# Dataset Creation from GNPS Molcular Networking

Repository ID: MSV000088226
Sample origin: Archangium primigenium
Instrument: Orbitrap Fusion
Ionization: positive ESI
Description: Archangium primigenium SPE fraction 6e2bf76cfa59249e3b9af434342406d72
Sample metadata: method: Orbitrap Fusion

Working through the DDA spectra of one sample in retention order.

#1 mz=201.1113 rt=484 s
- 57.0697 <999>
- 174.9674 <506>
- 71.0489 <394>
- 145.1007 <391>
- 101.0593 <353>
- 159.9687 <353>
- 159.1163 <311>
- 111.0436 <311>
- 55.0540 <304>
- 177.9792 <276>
The ion is C10H17O4+. Confidence 0.99.
Assigned peaks: m/z 55.0540 C4H7+ | m/z 57.0697 C4H9+ | m/z 71.0489 C4H7O+ | m/z 101.0593 C5H9O2+ | m/z 111.0436 C6H7O2+ (C4H10O2 lost)

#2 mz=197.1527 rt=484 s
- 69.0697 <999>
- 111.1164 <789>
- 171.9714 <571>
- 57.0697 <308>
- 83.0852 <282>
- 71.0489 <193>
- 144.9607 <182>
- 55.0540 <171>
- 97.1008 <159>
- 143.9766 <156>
The ion is C12H21O2+. Confidence 0.99.
Assigned peaks: m/z 55.0540 C4H7+ | m/z 57.0697 C4H9+ | m/z 69.0697 C5H9+ | m/z 71.0489 C4H7O+ | m/z 83.0852 C6H11+ | m/z 97.1008 C7H13+ | m/z 111.1164 C8H15+ (C4H6O2 lost)

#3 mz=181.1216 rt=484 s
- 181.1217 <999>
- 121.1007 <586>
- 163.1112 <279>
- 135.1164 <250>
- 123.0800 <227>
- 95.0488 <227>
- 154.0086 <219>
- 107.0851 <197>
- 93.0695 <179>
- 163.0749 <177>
The ion is C11H17O2+. Confidence 1.00.
Assigned peaks: m/z 93.0695 C7H9+ (C4H8O2 lost) | m/z 95.0488 C6H7O+ (C5H10O lost) | m/z 107.0851 C8H11+ (C3H6O2 lost) | m/z 121.1007 C9H13+ (C2H4O2 lost) | m/z 123.0800 C8H11O+ (C3H6O lost) | m/z 135.1164 C10H15+ (CH2O2 lost) | m/z 163.1112 C11H15O+ (H2O lost) | m/z 181.1217 C11H17O2+ precursor

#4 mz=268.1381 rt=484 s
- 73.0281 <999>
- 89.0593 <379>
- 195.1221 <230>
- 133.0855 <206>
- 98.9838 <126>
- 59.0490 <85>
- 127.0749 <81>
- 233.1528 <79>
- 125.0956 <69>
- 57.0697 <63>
Ion C10H22NO7+, likely [M+NH4]+ of C10H18O7; structure open. Confidence 0.93.
Assigned peaks: m/z 57.0697 C4H9+ | m/z 59.0490 C3H7O+ | m/z 73.0281 C3H5O2+ | m/z 89.0593 C4H9O2+ | m/z 125.0956 C8H13O+ | m/z 127.0749 C7H11O2+ | m/z 133.0855 C6H13O3+ | m/z 195.1221 C8H19O5+ (C2H3NO2 lost)

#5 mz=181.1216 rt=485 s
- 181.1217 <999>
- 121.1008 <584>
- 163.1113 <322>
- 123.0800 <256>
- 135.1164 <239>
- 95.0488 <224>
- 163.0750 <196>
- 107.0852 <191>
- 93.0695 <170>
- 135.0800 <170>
The ion is C11H17O2+. Confidence 1.00.
Assigned peaks: m/z 93.0695 C7H9+ (C4H8O2 lost) | m/z 95.0488 C6H7O+ (C5H10O lost) | m/z 107.0852 C8H11+ (C3H6O2 lost) | m/z 121.1008 C9H13+ (C2H4O2 lost) | m/z 123.0800 C8H11O+ (C3H6O lost) | m/z 135.0800 C9H11O+ (C2H6O lost) | m/z 135.1164 C10H15+ (CH2O2 lost) | m/z 163.1113 C11H15O+ (H2O lost) | m/z 181.1217 C11H17O2+ precursor

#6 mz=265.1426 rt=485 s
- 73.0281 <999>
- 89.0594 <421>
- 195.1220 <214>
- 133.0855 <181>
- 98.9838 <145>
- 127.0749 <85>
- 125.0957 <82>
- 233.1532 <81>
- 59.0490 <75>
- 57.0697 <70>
The ion is C15H21O4+. Confidence 0.99.
Assigned peaks: m/z 57.0697 C4H9+ | m/z 59.0490 C3H7O+ | m/z 73.0281 C3H5O2+ | m/z 125.0957 C8H13O+ | m/z 127.0749 C7H11O2+

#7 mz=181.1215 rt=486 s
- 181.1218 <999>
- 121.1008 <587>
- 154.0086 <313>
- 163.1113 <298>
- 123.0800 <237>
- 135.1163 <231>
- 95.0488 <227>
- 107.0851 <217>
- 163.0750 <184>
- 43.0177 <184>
Ion C11H17O2+, likely [M+H]+ of C11H16O2; structure open. Confidence 1.00.
Possible structures for C11H16O2 [M+H]+ (probability): Dihydroactinidiolide, CC1(C)CCCC2(C)OC(=O)C=C12 0.16 | 9-hydroxy-3,7-dimethylnona-3,5,7-trien-2-one, CC(=O)C(C)=CC=CC(C)=CCO 0.03 | none of these 0.81
Assigned peaks: m/z 43.0177 C2H3O+ | m/z 95.0488 C6H7O+ (C5H10O lost) | m/z 107.0851 C8H11+ (C3H6O2 lost) | m/z 121.1008 C9H13+ (C2H4O2 lost) | m/z 123.0800 C8H11O+ (C3H6O lost) | m/z 135.1163 C10H15+ (CH2O2 lost) | m/z 163.1113 C11H15O+ (H2O lost) | m/z 181.1218 C11H17O2+ precursor

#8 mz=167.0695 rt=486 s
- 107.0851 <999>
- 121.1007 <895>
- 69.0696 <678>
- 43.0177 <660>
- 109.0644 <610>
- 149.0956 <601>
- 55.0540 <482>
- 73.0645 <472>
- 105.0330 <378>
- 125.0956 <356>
Ion C9H11O3+, likely [M+H]+ of C9H10O3; structure open. Confidence 0.98.
Assigned peaks: m/z 43.0177 C2H3O+ | m/z 55.0540 C4H7+ | m/z 69.0696 C5H9+ (C4H2O3 lost) | m/z 105.0330 C7H5O+ (C2H6O2 lost) | m/z 109.0644 C7H9O+ (C2H2O2 lost)
